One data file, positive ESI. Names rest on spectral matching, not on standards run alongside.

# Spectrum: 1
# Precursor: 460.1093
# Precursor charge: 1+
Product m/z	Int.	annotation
225.063	4.37
224.055	11.03	C10H10NO5+
196.060	50.34	C9H10NO4+
195.048	12.62
194.045	100.00	C9H8NO4+
181.037	6.61
166.050	24.63	C8H8NO3+
153.055	4.35	C8H9O3+
127.039	10.49	C6H7O3+
110.060	6.49	C6H8NO+
109.028	7.52	C6H5O2+
105.019	5.78
97.029	7.14	C5H5O2+
85.028	9.51	C4H5O2+
Result: Composition C18H22NO13+; not identified further. RT = 140 s

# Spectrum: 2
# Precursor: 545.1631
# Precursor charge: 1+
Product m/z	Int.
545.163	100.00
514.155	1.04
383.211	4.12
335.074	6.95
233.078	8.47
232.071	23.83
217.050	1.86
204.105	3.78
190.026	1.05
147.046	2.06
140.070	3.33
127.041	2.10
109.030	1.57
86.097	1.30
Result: No annotation. RT = 155 s

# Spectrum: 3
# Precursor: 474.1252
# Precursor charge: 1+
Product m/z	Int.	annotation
208.061	10.78	C10H10NO4+
194.045	13.50	C9H8NO4+
167.053	10.24
166.050	100.00	C8H8NO3+
165.042	4.34
149.047	5.51
127.039	8.64	C6H7O3+
123.044	4.74	C7H7O2+
109.028	5.58	C6H5O2+
95.049	4.53	C6H7O+
85.029	5.73	C4H5O2+
Result: Composition C19H24NO13+; not identified further. RT = 160 s

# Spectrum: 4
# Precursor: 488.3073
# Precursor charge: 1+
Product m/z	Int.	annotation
447.346	7.56
310.230	20.19
309.227	100.00	C15H33O6+ loss of C6H13NO5
251.185	5.98	C12H27O5+
233.175	7.56	C12H25O4+
193.144	8.76	C9H21O4+
175.133	35.99	C9H19O3+
140.068	5.26
118.094	7.55
117.091	98.39	C6H13O2+
115.075	4.94	C6H11O2+
85.029	7.28	C4H5O2+
Result: Ion C21H46NO11+, likely [M+NH4]+ of C21H42O11; structure open. RT = 150 s.
Possible structures for C21H42O11 [M+NH4]+ (probability): CC(O)COC(C)COC(C)COC(C)COC(C)COC1OC(CO)C(O)C(O)C1O (in silico) 7% | CC(CO)OCC(C)OCC(C)OCC(C)OCC(C)OC1OC(CO)C(O)C(O)C1O (in silico) 6% | something else 87%

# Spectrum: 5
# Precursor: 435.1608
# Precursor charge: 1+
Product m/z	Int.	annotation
225.063	9.16
224.056	20.36	C10H10NO5+
197.064	11.41
196.060	100.00	C9H10NO4+
181.037	15.66	C8H7NO4+•
153.055	8.62	C8H9O3+
137.047	6.79
Result: Ion C17H27N2O11+, likely [M+NH4]+ of C17H23NO11; structure open. RT = 141 s.
Possible structures for C17H23NO11 [M+NH4]+ (probability): HDM2BOA-glucoside, COc1ccc2c(c1OC)OC(OC1OC(CO)C(O)C(O)C1O)C(=O)N2OC 48% | something else 52%

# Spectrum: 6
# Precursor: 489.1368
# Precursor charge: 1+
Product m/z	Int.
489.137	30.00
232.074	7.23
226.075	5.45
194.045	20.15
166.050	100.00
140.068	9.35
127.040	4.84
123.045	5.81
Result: No confident match or formula. RT = 156 s

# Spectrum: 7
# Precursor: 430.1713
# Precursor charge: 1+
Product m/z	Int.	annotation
231.050	5.11	C9H11O7+ loss of C10H17NO3
216.123	9.93	C10H18NO4+
165.091	24.55	C10H13O2+
148.084	12.32
147.081	100.00	C10H11O+
145.050	5.28	C6H9O4+
127.039	14.23	C6H7O3+
109.028	11.52	C6H5O2+
105.018	14.23	C3H5O4+
97.028	5.68	C5H5O2+
87.008	4.56	C3H3O3+
85.029	12.93	C4H5O2+
Result: Ion C19H28NO10+, likely [M+NH4]+ of C19H24O10; structure open. RT = 154 s

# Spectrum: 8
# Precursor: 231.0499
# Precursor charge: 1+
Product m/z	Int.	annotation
208.958	8.56
204.935	7.67
189.039	18.16	C7H9O6+ loss of C2H2O
174.130	8.47
145.052	9.63
128.043	7.70
127.039	100.00	C6H7O3+ loss of C3H4O4
109.028	42.19	C6H5O2+ loss of C3H6O5
105.020	10.42
99.044	28.27	C5H7O2+ loss of C4H4O5
97.028	45.85	C5H5O2+ loss of C4H6O5
87.008	24.74	C3H3O3+ loss of C6H8O4
85.029	61.38	C4H5O2+ loss of C5H6O5
81.034	54.79	C5H5O+ loss of C4H6O6
Result: Composition C9H11O7+; not identified further. RT = 152 s

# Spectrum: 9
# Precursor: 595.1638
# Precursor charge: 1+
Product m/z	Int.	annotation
449.108	20.08	C21H21O11+ loss of C6H10O4
432.102	25.61
431.097	81.64	C21H19O10+ loss of C6H12O5
414.090	23.39
413.087	100.00	C21H17O9+ loss of C6H14O6
396.081	18.09
395.076	71.88
367.081	36.79	C20H15O7+
353.066	16.49	C19H13O7+
329.065	23.97	C17H13O7+
325.071	19.54	C18H13O6+
300.057	17.53
299.054	82.76	C16H11O6+
85.029	25.63	C4H5O2+
Result: Composition C27H31O15+; not identified further. RT = 164 s

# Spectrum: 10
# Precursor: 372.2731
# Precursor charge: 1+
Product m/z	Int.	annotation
372.273	100.00	C18H39NNaO5+ (precursor)
211.170	30.64
211.134	8.82
211.098	6.26
194.045	19.78
193.159	22.89	C13H21O+ loss of C5H18NNaO4
175.148	21.55	C13H19+ loss of C5H20NNaO5
166.050	18.37
137.098	16.08
135.117	32.37	C10H15+
133.101	19.69	C10H13+
119.086	11.60	C9H11+
109.101	26.12	C8H13+
95.086	6.56	C7H11+
Result: Ion C18H39NNaO5+, likely [M+Na]+ of C18H39NO5; structure open. Another ion of the same compound would help confirm this. RT = 161 s

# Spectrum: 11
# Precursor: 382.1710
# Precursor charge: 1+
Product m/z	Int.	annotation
221.115	50.29
203.131	27.00	C13H17NO+•
159.029	30.05	C6H7O5+
145.049	41.43	C6H9O4+
133.086	18.04	C6H13O3+
127.039	100.00	C6H7O3+
109.028	33.96	C6H5O2+
108.045	18.44
105.070	61.23	C8H9+
105.018	52.05	C3H5O4+
97.029	54.30	C5H5O2+
89.060	27.64	C4H9O2+
85.029	75.05	C4H5O2+
81.034	18.14	C5H5O+
Result: Composition C15H28NO10+; not identified further. RT = 160 s

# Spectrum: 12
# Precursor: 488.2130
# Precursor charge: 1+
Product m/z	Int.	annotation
307.103	14.17	C12H19O9+ loss of C10H15NO2
271.081	10.66	C12H15O7+
187.060	8.03	C8H11O5+
163.060	52.69	C6H11O5+
147.081	46.90	C10H11O+
145.050	61.82	C6H9O4+
140.068	16.24
128.042	7.75
127.039	100.00	C6H7O3+
109.029	14.59	C6H5O2+
103.039	78.81	C4H7O3+
99.044	13.48	C5H7O2+
97.028	13.09	C5H5O2+
85.029	53.86	C4H5O2+
Result: Ion C22H34NO11+, likely [M+NH4]+ of C22H30O11; structure open. Likely class: Saccharolipids. RT = 159 s.
Possible structures for C22H30O11 [M+NH4]+ (probability): C=CCc1ccc(OC2OC(COC(=O)CC(C)(O)CC(=O)O)C(O)C(O)C2O)c(OC)c1 (in silico) 15% | something else 85%

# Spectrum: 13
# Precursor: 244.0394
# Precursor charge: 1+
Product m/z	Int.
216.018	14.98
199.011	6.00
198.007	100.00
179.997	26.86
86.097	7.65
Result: Not annotated. RT = 154 s

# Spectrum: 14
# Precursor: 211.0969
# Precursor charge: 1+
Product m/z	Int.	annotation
211.097	6.70	C11H15O4+ (precursor)
194.045	12.49
182.089	5.38
181.086	38.70	C10H13O3+ loss of CH2O
168.074	11.60
167.070	100.00	C9H11O3+ loss of C2H4O
166.064	5.71
166.052	16.63
161.060	5.43	C10H9O2+ loss of CH6O2
149.060	38.48	C9H9O2+ loss of C2H6O2
121.065	13.01	C8H9O+ loss of C3H6O3
110.060	4.71
93.070	7.03	C7H9+ loss of C4H6O4
91.054	5.43	C7H7+ loss of C4H8O4
Result: Composition C11H15O4+; not identified further. RT = 150 s

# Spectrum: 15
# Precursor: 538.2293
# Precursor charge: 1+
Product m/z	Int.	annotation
323.127	10.45
312.131	14.60
311.127	63.92	C19H19O4+
291.102	9.67	C19H15O3+
280.105	10.97
279.101	41.58	C18H15O3+
252.110	8.67
251.107	33.72	C17H15O2+
219.081	8.87	C16H11O+
187.076	22.00	C12H11O2+
175.076	30.35	C11H11O2+
161.060	21.84	C10H9O2+
138.064	8.42
137.060	100.00	C8H9O2+
Result: C26H32O11, [M+NH4]+: Dehydrodiconiferyl alcohol 4-O-beta-D-glucopyranoside or an isomer (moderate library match). c1(C=CCO)cc(OC)c2c(c1)C(CO)C(c1ccc(OC3OC(CO)C(O)C(O)C3O)c(OC)c1)O2. RT = 159 s

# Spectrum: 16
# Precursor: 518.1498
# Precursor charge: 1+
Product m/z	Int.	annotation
195.049	10.45
194.045	100.00	C9H8NO4+
166.050	8.72	C8H8NO3+
163.060	6.54	C6H11O5+
145.050	14.99	C6H9O4+
127.039	34.33	C6H7O3+
110.060	5.45	C6H8NO+
109.029	6.17	C6H5O2+
103.039	21.28	C4H7O3+
99.044	5.46	C5H7O2+
97.029	10.60	C5H5O2+
89.060	6.24	C4H9O2+
85.029	15.00	C4H5O2+
Result: Ion C21H28NO14+, likely [M+H]+ of C21H27NO14; structure open. RT = 147 s.
Possible structures for C21H27NO14 [M+H]+ (probability): COc1ccc2c(c1)OC(OC1OC(COC(=O)CC(C)(O)CC(=O)O)C(O)C(O)C1O)C(=O)N2O (in silico) 12% | something else 88%

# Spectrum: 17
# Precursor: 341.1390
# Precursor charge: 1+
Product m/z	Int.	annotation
311.128	14.77	C19H19O4+ loss of CH2O
292.108	6.75
291.101	7.54	C19H15O3+ loss of CH6O2
279.101	19.42	C18H15O3+ loss of C2H6O2
252.110	6.71
251.107	24.87	C17H15O2+ loss of C3H6O3
247.076	8.28	C17H11O2+ loss of C3H10O3
219.081	10.39	C16H11O+ loss of C4H10O4
199.075	10.00	C13H11O2+ loss of C7H10O3
187.075	14.48	C12H11O2+ loss of C8H10O3
175.075	27.81	C11H11O2+ loss of C9H10O3
161.060	17.46	C10H9O2+ loss of C10H12O3
138.065	9.91
137.060	100.00	C8H9O2+
Result: Composition C20H21O5+; not identified further. RT = 159 s

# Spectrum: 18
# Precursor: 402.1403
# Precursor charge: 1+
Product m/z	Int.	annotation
231.050	19.68	C9H11O7+ loss of C8H13NO3
227.016	16.42
159.029	31.45	C6H7O5+
145.050	44.73	C6H9O4+
127.039	100.00	C6H7O3+
126.055	13.59
109.029	41.33	C6H5O2+
108.044	25.71
105.018	63.53	C3H5O4+
99.044	21.30	C5H7O2+
97.029	53.27	C5H5O2+
87.008	28.54	C3H3O3+
85.029	89.06	C4H5O2+
81.034	16.54	C5H5O+
Result: Composition C17H24NO10+; not identified further. RT = 156 s

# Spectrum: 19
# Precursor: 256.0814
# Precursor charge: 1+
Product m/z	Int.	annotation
225.063	4.85
197.064	13.28
196.061	100.00	C9H10NO4+ loss of C2H4O2
181.037	34.81	C8H7NO4+•
168.066	4.28	C8H10NO3+ loss of C3H4O3
166.014	5.28	C7H4NO4+ loss of C4H10O2
164.034	4.24	C8H6NO3+ loss of C3H8O3
153.054	18.05	C8H9O3+ loss of C3H5NO3
152.071	4.36	C8H10NO2+ loss of C3H4O4
137.047	31.69	C7H7NO2+•
136.039	4.04	C7H6NO2+ loss of C4H8O4
125.060	7.23	C7H9O2+ loss of C4H5NO4
123.044	4.94	C7H7O2+ loss of C4H7NO4
110.036	5.09
Result: Composition C11H14NO6+; not identified further. RT = 142 s

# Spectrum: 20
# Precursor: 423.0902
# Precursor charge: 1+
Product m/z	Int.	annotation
423.090	100.00	C17H20NaO11+ (precursor)
380.103	14.17
379.101	72.61	C16H20NaO9+ loss of CO2
337.090	15.00	C14H18NaO8+ loss of C3H2O3
271.046	9.00	C11H11O8+ loss of C6H9NaO3
263.125	16.30
261.114	18.47
227.132	7.93
227.056	7.57	C10H11O6+ loss of C7H9NaO5
219.018	13.71
175.039	10.57	C10H7O3+
159.140	8.33
141.127	17.83	C9H17O+
123.117	12.83	C9H15+
Result: Ion C17H20NaO11+, likely [M+Na]+ of C17H20O11; structure open. Another ion of the same compound would help confirm this. RT = 155 s

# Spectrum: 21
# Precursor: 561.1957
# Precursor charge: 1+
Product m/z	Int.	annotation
561.194	100.00	C26H34NaO12+ (precursor)
407.137	4.03
351.111	5.70
335.115	3.16
237.112	2.96	C13H17O4+
233.079	4.07	C11H14NaO4+
232.071	25.51	C11H13NaO4+•
203.056	4.76	C8H11O6+
201.037	7.11	C6H10NaO6+
185.042	11.29	C6H10NaO5+
166.052	5.23
133.087	1.76	C6H13O3+
113.021	5.81	C3H6NaO3+
95.011	4.07
Result: Ion C26H34NaO12+, likely [M+Na]+ of C26H34O12; structure open. RT = 147 s

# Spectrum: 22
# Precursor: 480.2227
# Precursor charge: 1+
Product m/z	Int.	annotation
210.085	15.21
209.081	100.00	C11H13O4+
182.090	4.26
181.086	29.00	C10H13O3+
178.058	4.62
177.055	32.67	C10H9O3+
153.091	14.05	C9H13O2+
150.063	4.59
149.060	39.58	C9H9O2+
125.060	6.76	C7H9O2+
121.065	13.29	C8H9O+
106.041	7.39
93.034	12.02	C6H5O+
Result: Ion C24H34NO9+, likely [M+NH4]+ of C24H30O9; structure open. RT = 141 s

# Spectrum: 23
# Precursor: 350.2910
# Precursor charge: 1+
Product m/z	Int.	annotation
350.291	100.00	C18H40NO5+ (precursor)
333.282	12.41
332.280	44.29	C18H38NO4+ loss of H2O
315.277	6.03
314.268	22.55	C18H36NO3+ loss of 2 H2O
297.266	5.60
296.258	25.05	C18H34NO2+ loss of 3 H2O
278.248	17.46	C18H32NO+ loss of H8O4
121.102	5.23
109.102	7.34
107.086	3.78	C8H11+
95.085	11.15	C7H11+
90.978	7.32
81.071	8.76	C6H9+
Result: Ion C18H40NO5+, likely [M+H]+ of C18H39NO5; structure open. RT = 161 s

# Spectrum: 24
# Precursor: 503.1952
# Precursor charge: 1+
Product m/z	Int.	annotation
311.127	22.22	C19H19O4+ loss of C7H12O6
279.101	15.89	C18H15O3+
265.086	15.59	C17H13O3+
251.107	11.71	C17H15O2+
187.075	24.87	C12H11O2+
175.076	35.45	C11H11O2+
163.076	100.00	C10H11O2+
161.060	30.93	C10H9O2+
147.061	14.90
137.060	81.45	C8H9O2+
131.049	52.29	C9H7O+
103.054	10.55	C8H7+
97.028	11.60	C5H5O2+
85.029	19.85	C4H5O2+
Result: Composition C26H31O10+; not identified further. RT = 134 s

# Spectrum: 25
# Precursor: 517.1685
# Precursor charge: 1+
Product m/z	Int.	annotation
517.168	100.00	C24H30NaO11+ (precursor)
405.084	1.31	C19H17O10+ loss of C5H13NaO
310.235	0.82
309.226	1.77
289.068	4.81	C13H14NaO6+
252.092	1.35
251.089	10.05	C11H16NaO5+
250.081	7.47	C11H15NaO5+•
235.061	0.77	C12H11O5+
205.047	7.56	C9H10NaO4+
194.045	1.55
177.055	1.82	C10H9O3+
127.040	0.92
117.091	1.44	C6H13O2+
Result: Ion C24H30NaO11+, likely [M+Na]+ of C24H30O11; structure open. RT = 151 s

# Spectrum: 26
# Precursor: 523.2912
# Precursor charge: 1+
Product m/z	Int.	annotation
523.292	100.00	C29H39N4O5+ (precursor)
295.096	15.98
281.080	25.29	C17H13O4+
277.086	11.91	C18H13O3+
229.202	12.87	C11H25N4O+
214.191	7.56	C11H24N3O+
161.023	13.99	C9H5O3+
155.118	21.51	C8H15N2O+
135.081	6.68	C9H11O+
134.073	11.18	C9H10O+•
133.028	6.93	C8H5O2+
112.113	6.23
100.076	6.37	C5H10NO+
98.096	9.92	C6H12N+
Result: Ion C29H39N4O5+, likely [M+H]+ of C29H38N4O5; structure open. RT = 137 s.
Possible structures for C29H38N4O5 [M+H]+ (probability): Ephedradine B, COc1cc(C2Oc3ccc4cc3C2C(=O)N2CCCCNCCCNC4CC(O)=NCCC2)ccc1O 11% | COc1cc2cc3c1OC(c1ccc(O)cc1)C3C(=O)N1CCCCNCCCNC2CC(=O)NCCC1 6% | COc1ccc(C2Oc3c(O)cc4cc3C2C(=O)N2CCCCNCCCNC4CC(=O)NCCC2)cc1 (in silico) 5% | something else 78%

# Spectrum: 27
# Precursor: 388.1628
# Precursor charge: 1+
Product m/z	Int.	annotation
231.054	19.27
191.143	35.55	C13H19O+ loss of C4H7NO8
166.050	100.00	C8H8NO3+
145.052	21.85
137.096	33.72	C9H13O+
133.101	54.25	C10H13+
127.039	54.79	C6H7O3+
109.030	21.06
105.070	35.74	C8H9+
105.018	50.00	C3H5O4+
97.029	17.99	C5H5O2+
87.009	14.25	C3H3O3+
86.097	22.92
85.029	63.38	C4H5O2+
Result: Composition C17H26NO9+; not identified further. RT = 161 s

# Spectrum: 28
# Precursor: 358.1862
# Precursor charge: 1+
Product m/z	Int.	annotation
195.053	5.55
179.107	18.73	C11H15O2+ loss of C6H13NO5
167.053	8.82
166.050	25.98	C8H8NO3+ loss of C9H20O4
162.100	14.27
161.096	100.00	C11H13O+ loss of C6H15NO6
Result: Composition C17H28NO7+; not identified further. RT = 141 s

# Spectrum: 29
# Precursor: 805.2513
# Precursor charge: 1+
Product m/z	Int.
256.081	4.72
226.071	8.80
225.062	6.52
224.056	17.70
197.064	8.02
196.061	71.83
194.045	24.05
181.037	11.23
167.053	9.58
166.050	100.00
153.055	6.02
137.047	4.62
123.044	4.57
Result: Unknown. RT = 142 s

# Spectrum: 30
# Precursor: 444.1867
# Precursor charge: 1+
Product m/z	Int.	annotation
231.051	5.08	C9H11O7+
162.100	13.23
161.096	100.00	C11H13O+
145.050	4.93	C6H9O4+
133.065	6.12	C9H9O+
127.039	12.73	C6H7O3+
105.018	23.74	C3H5O4+
103.039	8.26	C4H7O3+
97.028	5.66	C5H5O2+
87.008	5.70	C3H3O3+
85.029	12.19	C4H5O2+
Result: Ion C20H30NO10+, likely [M+NH4]+ of C20H26O10; structure open. RT = 161 s

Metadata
Sample origin: Zea mays
Instrument: Q-Exactive
Preparation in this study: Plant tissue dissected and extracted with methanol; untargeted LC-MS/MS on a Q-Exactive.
Material: corn plant tissue
Treatment: untreated control
Extract: methanol
Project: Corn-Bacillus Interaction V
